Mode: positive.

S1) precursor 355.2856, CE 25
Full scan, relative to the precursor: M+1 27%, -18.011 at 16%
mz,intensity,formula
81.0709,125,C6H9+
83.0861,142,C6H11+
90.9778,71,
95.0863,210,C7H11+
97.1026,122,C7H13+
109.1020,201,C8H13+
111.1174,112,C8H15+
121.1021,77,C9H13+
123.1180,87,C9H15+
133.1021,95,C10H13+
135.1178,71,C10H15+
137.1333,58,C10H17+
149.1331,59,C11H17+
218.9199,105,
245.2267,119,
253.2522,71,
263.2362,153,
285.0103,65,
286.9037,70,
308.9019,100,
355.2857,999,precursor
What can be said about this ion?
Composition C21H39O4+; not identified further. RT = 7.2 min

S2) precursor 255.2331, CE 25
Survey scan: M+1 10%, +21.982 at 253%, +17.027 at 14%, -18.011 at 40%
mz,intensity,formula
81.0711,676,C6H9+ (C10H22O2 lost)
83.0868,707,C6H11+ (C10H20O2 lost)
85.1024,326,C6H13+ (C10H18O2 lost)
95.0868,999,C7H11+ (C9H20O2 lost)
97.0658,393,C6H9O+ (C10H22O lost)
97.1024,373,C7H13+ (C9H18O2 lost)
98.9851,370,
99.0815,296,C6H11O+ (C10H20O lost)
107.0864,479,C8H11+ (C8H20O2 lost)
109.1025,735,C8H13+ (C8H18O2 lost)
110.9197,307,
111.0450,249,
121.1021,510,C9H13+ (C7H18O2 lost)
123.1182,246,C9H15+ (C7H16O2 lost)
135.1182,795,C10H15+ (C6H16O2 lost)
141.1263,279,
149.1333,560,
153.1296,392,C10H17O+ (C6H14O lost)
163.1490,296,
167.1077,461,
191.1086,247,
195.1032,271,
219.2128,683,C16H27+ (2 H2O lost)
230.0766,425,
237.1505,352,
237.1868,674,
237.2239,538,C16H29O+ (H2O lost)
255.2324,382,precursor
Which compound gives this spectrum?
Composition C16H31O2+; not identified further. RT = 6.9 min

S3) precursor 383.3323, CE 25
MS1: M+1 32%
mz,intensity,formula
81.0707,45,C6H9+
90.9772,14,
95.0860,21,C7H11+
103.0153,11,
109.1019,10,C8H13+
164.9211,20,
314.8541,9,
319.1488,9,
383.3318,999,precursor
Annotation?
Composition C27H43O+; not identified further. Likely class: Steroids and steroid derivatives. RT = 6.9 min.
Ranked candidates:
  20% 3,5-cholestadien-7-one, CC(C)CCCC(C)C1CCC2C3C(=O)C=C4C=CCCC4(C)C3CCC12C as [M+H]+
  12% CC(C)CCCC(C)C1CCC2C3=CC=C4CC(=O)CCC4(C)C3CCC21C as [M+H]+
  6% 7-Oxocholesterol, CC(C)CCCC(C)C1CCC2C3C(=O)C=C4CC(O)CCC4(C)C3CCC12C as [M+H-H2O]+
  5% CC(C)CCCC(C)C1CCC2C3C(C=O)=C4C=CCCC4(C)C3CCC12C as [M+H]+
  3% CC(C)CCCC(C)C1CCC2C3CC(=O)C4=CC=CCC4(C)C3CCC12C as [M+H]+
  54% none of these

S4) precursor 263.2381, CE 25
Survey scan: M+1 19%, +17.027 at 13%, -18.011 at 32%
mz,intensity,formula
79.0549,47,C6H7+ (C12H24O lost)
80.9489,65,
81.0709,229,C6H9+ (C12H22O lost)
83.0865,57,C6H11+ (C12H20O lost)
93.0704,58,C7H9+ (C11H22O lost)
95.0865,205,C7H11+ (C11H20O lost)
105.0707,62,C8H9+ (C10H22O lost)
107.0868,87,C8H11+ (C10H20O lost)
109.1019,224,C8H13+ (C10H18O lost)
119.0864,118,C9H11+ (C9H20O lost)
121.1020,170,C9H13+ (C9H18O lost)
123.1176,143,C9H15+ (C9H16O lost)
133.1018,140,C10H13+ (C8H18O lost)
135.1179,128,C10H15+ (C8H16O lost)
137.1339,83,C10H17+ (C8H14O lost)
141.1281,65,C9H17O+ (C9H14 lost)
142.9398,77,
147.1180,120,C11H15+ (C7H16O lost)
149.1331,109,C11H17+ (C7H14O lost)
151.1130,66,C10H15O+ (C8H16 lost)
161.1335,133,C12H17+ (C6H14O lost)
163.1490,83,C12H19+ (C6H12O lost)
164.9215,178,
175.1491,102,C13H19+ (C5H12O lost)
189.1651,65,C14H21+ (C4H10O lost)
217.1963,47,C16H25+ (C2H6O lost)
245.2274,656,C18H29+ (H2O lost)
263.2383,999,precursor
What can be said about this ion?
Composition C18H31O+; not identified further. Likely class: Fatty Acyls. RT = 7.2 min

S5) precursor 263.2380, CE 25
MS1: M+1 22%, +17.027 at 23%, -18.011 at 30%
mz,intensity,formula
81.0708,263,C6H9+ (C12H22O lost)
83.0865,68,C6H11+ (C12H20O lost)
93.0709,69,C7H9+ (C11H22O lost)
95.0865,278,C7H11+ (C11H20O lost)
97.1021,70,C7H13+ (C11H18O lost)
99.0818,51,C6H11O+ (C12H20 lost)
105.0717,47,C8H9+ (C10H22O lost)
107.0866,75,C8H11+ (C10H20O lost)
109.1022,196,C8H13+ (C10H18O lost)
119.0866,111,C9H11+ (C9H20O lost)
121.1023,124,C9H13+ (C9H18O lost)
123.1178,145,C9H15+ (C9H16O lost)
133.1029,106,C10H13+ (C8H18O lost)
135.1176,97,C10H15+ (C8H16O lost)
137.0973,53,C9H13O+ (C9H18 lost)
137.1335,55,C10H17+ (C8H14O lost)
142.9387,60,
147.1179,129,C11H15+ (C7H16O lost)
149.1332,95,C11H17+ (C7H14O lost)
161.1336,151,C12H17+ (C6H14O lost)
163.1498,74,C12H19+ (C6H12O lost)
164.9207,227,
165.1649,63,C12H21+ (C6H10O lost)
175.1486,103,C13H19+ (C5H12O lost)
189.1650,64,C14H21+ (C4H10O lost)
217.1973,60,C16H25+ (C2H6O lost)
245.2278,590,C18H29+ (H2O lost)
263.2383,999,precursor
Identity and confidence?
Composition C18H31O+; not identified further. Likely class: Fatty Acyls. RT = 7.0 min

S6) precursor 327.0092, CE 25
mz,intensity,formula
81.0705,75,C6H9+
83.0862,51,C6H11+
85.0655,40,
85.8716,37,
89.0606,52,
95.0862,162,C7H11+
97.1021,60,C7H13+
98.9851,999,
109.1021,84,C8H13+
110.9281,40,
111.1175,61,C8H15+
121.1017,58,C9H13+
123.1169,75,C9H15+
127.1126,40,C8H15O+ (CH4Cl3O3P lost)
129.0549,87,
133.0864,35,
174.9932,303,
217.1948,55,
225.2222,73,
235.2067,45,
251.0014,39,
253.2168,47,
271.2272,123,
295.2284,52,
Identity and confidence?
Composition C9H19Cl3O4P+; not identified further. Likely class: Organic phosphoric acids and derivatives. RT = 7.0 min

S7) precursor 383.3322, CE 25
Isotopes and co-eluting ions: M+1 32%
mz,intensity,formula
81.0708,44,C6H9+
90.9770,11,
95.0862,12,C7H11+
97.0119,9,
109.1021,16,C8H13+
157.1025,14,C12H13+
164.9212,15,
258.1044,11,
365.3200,13,
383.3322,999,precursor
Best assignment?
Composition C27H43O+; not identified further. Likely class: Steroids and steroid derivatives. RT = 7.0 min.
Ranked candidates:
  21% 3,5-cholestadien-7-one, CC(C)CCCC(C)C1CCC2C3C(=O)C=C4C=CCCC4(C)C3CCC12C as [M+H]+
  12% CC(C)CCCC(C)C1CCC2C3=CC=C4CC(=O)CCC4(C)C3CCC21C as [M+H]+
  6% 7-Oxocholesterol, CC(C)CCCC(C)C1CCC2C3C(=O)C=C4CC(O)CCC4(C)C3CCC12C as [M+H-H2O]+
  5% CC(C)CCCC(C)C1CCC2C3C(C=O)=C4C=CCCC4(C)C3CCC12C as [M+H]+
  3% CC(C)CCCC(C)C1CCC2C3CC(=O)C4=CC=CCC4(C)C3CCC12C as [M+H]+
  53% none of these

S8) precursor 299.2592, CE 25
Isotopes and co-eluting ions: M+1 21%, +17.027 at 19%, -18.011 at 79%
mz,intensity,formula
81.0708,931,C6H9+
83.0865,825,C6H11+
95.0861,946,C7H11+
97.1021,999,C7H13+
107.0863,284,C8H11+ (C10H24O3 lost)
109.1021,520,C8H13+ (C10H22O3 lost)
111.1178,505,C8H15+ (C10H20O3 lost)
123.1175,445,C9H15+ (C9H20O3 lost)
133.1022,320,C10H13+ (C8H22O3 lost)
137.1330,250,C10H17+ (C8H18O3 lost)
141.1281,385,C9H17O+ (C9H18O2 lost)
147.1175,222,C11H15+ (C7H20O3 lost)
149.1329,230,C11H17+ (C7H18O3 lost)
151.1131,220,C10H15O+ (C8H20O2 lost)
155.1440,364,C10H19O+ (C8H16O2 lost)
161.1339,298,C12H17+ (C6H18O3 lost)
163.1489,296,C12H19+ (C6H16O3 lost)
164.9215,459,
165.1279,280,
175.1488,393,
179.1435,222,
235.2439,281,C17H31+ (CH2O2 + H2O lost)
245.2274,895,C18H29+ (3 H2O lost)
253.2537,298,C17H33O+ (CH2O2 lost)
257.1768,252,
263.2380,605,
281.2468,263,
299.2600,442,precursor
Annotation?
Composition C18H35O3+; not identified further. RT = 7.0 min

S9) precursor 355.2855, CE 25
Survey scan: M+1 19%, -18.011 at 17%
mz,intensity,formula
81.0709,176,C6H9+
83.0866,157,C6H11+
90.9776,126,
95.0866,277,C7H11+
97.1019,176,C7H13+
109.1023,227,C8H13+
121.1022,95,C9H13+
123.1178,134,C9H15+
235.2412,73,
245.2275,160,C18H29+ (C3H10O4 lost)
263.2384,154,C18H31O+ (C3H8O3 lost)
285.0102,183,
299.2591,116,
308.9009,152,
355.2867,999,precursor
Which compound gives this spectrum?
Composition C21H39O4+; not identified further. RT = 7.1 min

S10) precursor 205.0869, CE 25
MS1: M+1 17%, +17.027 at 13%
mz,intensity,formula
84.9604,18,
90.9773,13,
121.0291,17,
121.1021,10,
135.1177,10,
149.0240,999,C8H5O3+ (C4H8 lost)
167.0347,11,
Best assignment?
Composition C12H13O3+; not identified further. Likely class: Benzene and substituted derivatives. RT = 7.1 min

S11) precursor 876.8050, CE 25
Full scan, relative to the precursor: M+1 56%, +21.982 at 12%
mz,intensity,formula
81.0705,31,
83.0865,29,
95.0862,75,C7H11+
97.1021,56,C7H13+
109.1018,57,C8H13+
121.1019,30,
168.0261,20,
227.8800,39,
239.2387,34,
265.2537,82,C18H33O+
339.2860,22,
576.5101,41,
577.5209,999,
579.5277,34,
602.5239,30,
603.4342,33,
603.5364,568,
What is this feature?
Level 3: TG 52:2 | C55H102O6 | [M+NH4]+. RT = 6.9 min

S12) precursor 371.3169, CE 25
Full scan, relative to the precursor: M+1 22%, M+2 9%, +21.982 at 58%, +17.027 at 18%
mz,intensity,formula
89.0606,153,
90.9778,199,
101.0604,345,C5H9O2+
111.0447,438,C6H7O2+
129.0554,999,C6H9O3+
133.0862,103,
147.0659,919,C6H11O4+
196.8941,93,
234.9293,202,
285.0098,161,
353.2721,122,
Which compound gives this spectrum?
C22H43O4+; most likely C22H42O4 as [M+H]+. No structure assigned. Likely class: Fatty Acyls. RT = 6.9 min.
Ranked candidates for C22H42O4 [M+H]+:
  30% Di(2-ethylhexyl) adipate, CCCCC(CC)COC(=O)CCCCC(=O)OCC(CC)CCCC
  5% bis(2,2,4-trimethylpentyl) hexanedioate, CC(C)CC(C)(C)COC(=O)CCCCC(=O)OCC(C)(C)CC(C)C
  4% Dioctyl adipate, CCCCCCCCOC(=O)CCCCC(=O)OCCCCCCCC
  61% none of these

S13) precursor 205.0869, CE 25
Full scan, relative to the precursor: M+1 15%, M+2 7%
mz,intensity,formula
84.9603,19,
90.9774,18,
121.0287,15,
149.0240,999,C8H5O3+ (C4H8 lost)
187.1121,12,
205.0869,12,precursor
Annotation?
Composition C12H13O3+; not identified further. RT = 7.0 min.
Ranked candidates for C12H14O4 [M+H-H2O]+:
  27% Diethyl phthalate, CCOC(=O)c1ccccc1C(=O)OCC
  4% Monobutyl phthalate, CCCCOC(=O)c1ccccc1C(=O)O
  69% none of these

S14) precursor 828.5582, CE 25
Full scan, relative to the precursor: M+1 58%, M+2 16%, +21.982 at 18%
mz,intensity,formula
86.0974,46,C5H12N+
110.9345,12,
122.1631,13,
184.0742,999,C5H15NO4P+
230.7435,16,
366.7296,16,
547.8728,18,
828.5544,37,precursor
Best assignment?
phosphatidylcholine; PC 40:9; C48H78NO8P; [M+H]+. RT = 7.1 min

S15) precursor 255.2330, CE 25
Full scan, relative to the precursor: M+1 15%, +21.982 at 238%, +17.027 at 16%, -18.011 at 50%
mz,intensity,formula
80.9486,269,
81.0707,905,C6H9+ (C10H22O2 lost)
83.0865,476,C6H11+ (C10H20O2 lost)
83.9776,266,
85.1016,329,C6H13+ (C10H18O2 lost)
93.0706,463,C7H9+ (C9H22O2 lost)
95.0863,697,C7H11+ (C9H20O2 lost)
97.0658,360,C6H9O+ (C10H22O lost)
97.1019,692,C7H13+ (C9H18O2 lost)
98.9850,471,
107.0859,316,C8H11+ (C8H20O2 lost)
109.1016,620,C8H13+ (C8H18O2 lost)
111.0448,307,
121.1023,625,C9H13+ (C7H18O2 lost)
123.1179,410,C9H15+ (C7H16O2 lost)
125.0968,322,C8H13O+ (C8H18O lost)
135.1177,999,C10H15+ (C6H16O2 lost)
137.0971,245,C9H13O+ (C7H18O lost)
149.1329,597,
163.1493,473,
219.2117,794,C16H27+ (2 H2O lost)
237.1856,759,
237.2224,499,C16H29O+ (H2O lost)
255.2334,603,precursor
Which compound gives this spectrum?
Composition C16H31O2+; not identified further. Likely class: Fatty Acyls. RT = 7.2 min

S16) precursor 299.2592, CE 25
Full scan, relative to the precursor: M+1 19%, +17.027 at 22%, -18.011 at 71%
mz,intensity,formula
81.0708,829,C6H9+
83.0863,824,C6H11+
95.0864,985,C7H11+
97.1020,999,C7H13+
107.0867,236,C8H11+ (C10H24O3 lost)
109.1018,658,C8H13+ (C10H22O3 lost)
111.1176,490,C8H15+ (C10H20O3 lost)
119.0866,225,C9H11+ (C9H24O3 lost)
121.1017,226,C9H13+ (C9H22O3 lost)
123.1176,470,C9H15+ (C9H20O3 lost)
133.1023,387,C10H13+ (C8H22O3 lost)
135.1170,309,C10H15+ (C8H20O3 lost)
137.0968,251,C9H13O+ (C9H22O2 lost)
141.1278,371,C9H17O+ (C9H18O2 lost)
147.1179,343,C11H15+ (C7H20O3 lost)
149.1329,226,C11H17+ (C7H18O3 lost)
155.1443,380,C10H19O+ (C8H16O2 lost)
161.1326,220,
164.9216,490,
175.1487,373,
189.1645,207,
193.1596,241,
245.2269,736,
253.2538,372,C17H33O+ (CH2O2 lost)
257.1754,328,
263.2377,578,
270.9227,213,
299.2598,508,precursor
Best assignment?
Composition C18H35O3+; not identified further. RT = 7.1 min

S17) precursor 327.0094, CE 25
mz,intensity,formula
81.0708,80,C6H9+
83.0862,96,C6H11+
89.0606,66,
95.0865,134,C7H11+
97.1020,89,C7H13+
98.9849,999,
109.1022,135,C8H13+
111.1176,49,C8H15+
121.1018,56,C9H13+
123.1173,65,C9H15+
129.0555,69,
133.0863,52,
137.1329,50,
141.1273,61,
166.9633,41,
174.9927,235,C3H9ClO4P+ (C6H10Cl2 lost)
179.1440,36,
191.0420,42,
191.0786,47,
217.1952,80,
225.2229,58,
235.2051,75,
251.0022,54,
271.2289,134,
298.9384,45,
What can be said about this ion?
Composition C9H19Cl3O4P+; not identified further. Likely class: Organic phosphoric acids and derivatives. RT = 7.1 min

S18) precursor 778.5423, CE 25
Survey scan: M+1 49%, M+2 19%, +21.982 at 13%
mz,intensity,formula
86.0973,49,C5H12N+
125.0008,28,
184.0741,999,C5H15NO4P+
299.0635,15,
355.0717,15,
357.0722,11,
Identity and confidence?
[M+H]+ of PC 36:6, C44H76NO8P (rule-based lipid annotation). RT = 7.1 min

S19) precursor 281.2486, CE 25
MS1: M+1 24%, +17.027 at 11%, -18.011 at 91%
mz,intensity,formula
81.0708,962,C6H9+
82.9459,754,
83.0864,732,C6H11+ (C12H22O2 lost)
95.0864,999,C7H11+ (C11H22O2 lost)
97.1022,769,C7H13+ (C11H20O2 lost)
105.0704,228,C8H9+ (C10H24O2 lost)
107.0862,286,C8H11+ (C10H22O2 lost)
109.1024,560,C8H13+ (C10H20O2 lost)
111.1176,395,C8H15+ (C10H18O2 lost)
119.0861,326,C9H11+ (C9H22O2 lost)
121.1015,309,C9H13+ (C9H20O2 lost)
123.1172,443,C9H15+ (C9H18O2 lost)
133.1021,522,C10H13+ (C8H20O2 lost)
135.1177,266,C10H15+ (C8H18O2 lost)
137.0968,244,C9H13O+ (C9H20O lost)
147.1172,422,C11H15+ (C7H18O2 lost)
149.1334,244,C11H17+ (C7H16O2 lost)
150.0271,336,
151.0298,359,
161.1336,325,
163.1485,290,C12H19+ (C6H14O2 lost)
228.0993,332,
235.2433,234,C17H31+ (CH2O2 lost)
245.2272,799,
263.1682,267,
263.2009,439,
263.2373,579,
281.2460,345,
Best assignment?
Composition C18H33O2+; not identified further. Likely class: Fatty Acyls. RT = 7.2 min

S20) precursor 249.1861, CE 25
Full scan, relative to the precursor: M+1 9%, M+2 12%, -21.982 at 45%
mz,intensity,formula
81.0709,192,C6H9+ (C10H16O2 lost)
93.0707,179,C7H9+ (C9H16O2 lost)
95.0861,182,C7H11+ (C9H14O2 lost)
107.0861,107,C8H11+ (C8H14O2 lost)
119.0858,163,C9H11+ (C7H14O2 lost)
121.1024,125,C9H13+ (C7H12O2 lost)
123.0808,135,C8H11O+ (C8H14O lost)
133.1017,216,C10H13+ (C6H12O2 lost)
135.1172,119,C10H15+ (C6H10O2 lost)
161.0970,399,C11H13O+ (C5H12O lost)
180.8960,311,
189.0239,99,
203.1794,274,
213.1656,123,C16H21+ (2 H2O lost)
221.1910,251,C15H25O+ (CO lost)
229.9955,179,
231.1398,121,
231.1744,126,
231.2124,162,
249.1864,999,precursor
What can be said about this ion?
Composition C16H25O2+; not identified further. RT = 6.9 min

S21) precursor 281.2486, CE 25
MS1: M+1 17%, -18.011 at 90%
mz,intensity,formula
81.0708,676,C6H9+
82.9459,565,
83.0865,709,C6H11+ (C12H22O2 lost)
95.0865,999,C7H11+ (C11H22O2 lost)
97.1022,695,C7H13+ (C11H20O2 lost)
107.0863,214,C8H11+ (C10H22O2 lost)
109.1021,524,C8H13+ (C10H20O2 lost)
111.1179,326,C8H15+ (C10H18O2 lost)
119.0867,186,C9H11+ (C9H22O2 lost)
121.1022,321,C9H13+ (C9H20O2 lost)
123.1178,357,C9H15+ (C9H18O2 lost)
133.1024,374,C10H13+ (C8H20O2 lost)
135.1183,238,C10H15+ (C8H18O2 lost)
147.1176,289,C11H15+ (C7H18O2 lost)
149.0239,188,
149.1336,273,C11H17+ (C7H16O2 lost)
150.0280,341,
151.0293,299,
151.1132,232,C10H15O+ (C8H18O lost)
161.1329,284,
165.1279,256,C11H17O+ (C7H16O lost)
175.1494,300,
189.1655,192,
245.2277,641,C18H29+ (2 H2O lost)
263.1661,255,
263.2021,379,
263.2386,525,C18H31O+ (H2O lost)
281.2495,275,precursor
Identity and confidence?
Composition C18H33O2+; not identified further. Likely class: Fatty Acyls. RT = 7.0 min

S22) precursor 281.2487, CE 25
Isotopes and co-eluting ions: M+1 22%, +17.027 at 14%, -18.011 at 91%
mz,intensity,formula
81.0709,847,C6H9+
82.9458,705,
83.0866,654,C6H11+ (C12H22O2 lost)
95.0865,999,C7H11+ (C11H22O2 lost)
97.1021,719,C7H13+ (C11H20O2 lost)
107.0864,202,C8H11+ (C10H22O2 lost)
109.1023,572,C8H13+ (C10H20O2 lost)
111.1178,323,C8H15+ (C10H18O2 lost)
119.0864,190,C9H11+ (C9H22O2 lost)
121.1021,180,C9H13+ (C9H20O2 lost)
123.1178,419,C9H15+ (C9H18O2 lost)
133.1024,326,C10H13+ (C8H20O2 lost)
135.1178,209,C10H15+ (C8H18O2 lost)
137.0971,214,C9H13O+ (C9H20O lost)
137.1339,171,C10H17+ (C8H16O2 lost)
147.1174,305,C11H15+ (C7H18O2 lost)
149.0247,181,
149.1331,292,C11H17+ (C7H16O2 lost)
150.0276,259,
151.0294,251,
151.1125,260,C10H15O+ (C8H18O lost)
161.1334,320,
163.1487,228,C12H19+ (C6H14O2 lost)
179.1439,159,C12H19O+ (C6H14O lost)
245.2276,740,C18H29+ (2 H2O lost)
263.1667,185,
263.2021,349,
263.2384,532,C18H31O+ (H2O lost)
Best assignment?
Composition C18H33O2+; not identified further. Likely class: Fatty Acyls. RT = 6.9 min

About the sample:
Sample origin: Mus musculus
MS platform: Thermo Q Exactive Plus Orbitrap
Treatment: normal diet
Material: liver
Time: 16 weeks
Genotype: wild type
Method: positive mode, reversed phase C18
Sample: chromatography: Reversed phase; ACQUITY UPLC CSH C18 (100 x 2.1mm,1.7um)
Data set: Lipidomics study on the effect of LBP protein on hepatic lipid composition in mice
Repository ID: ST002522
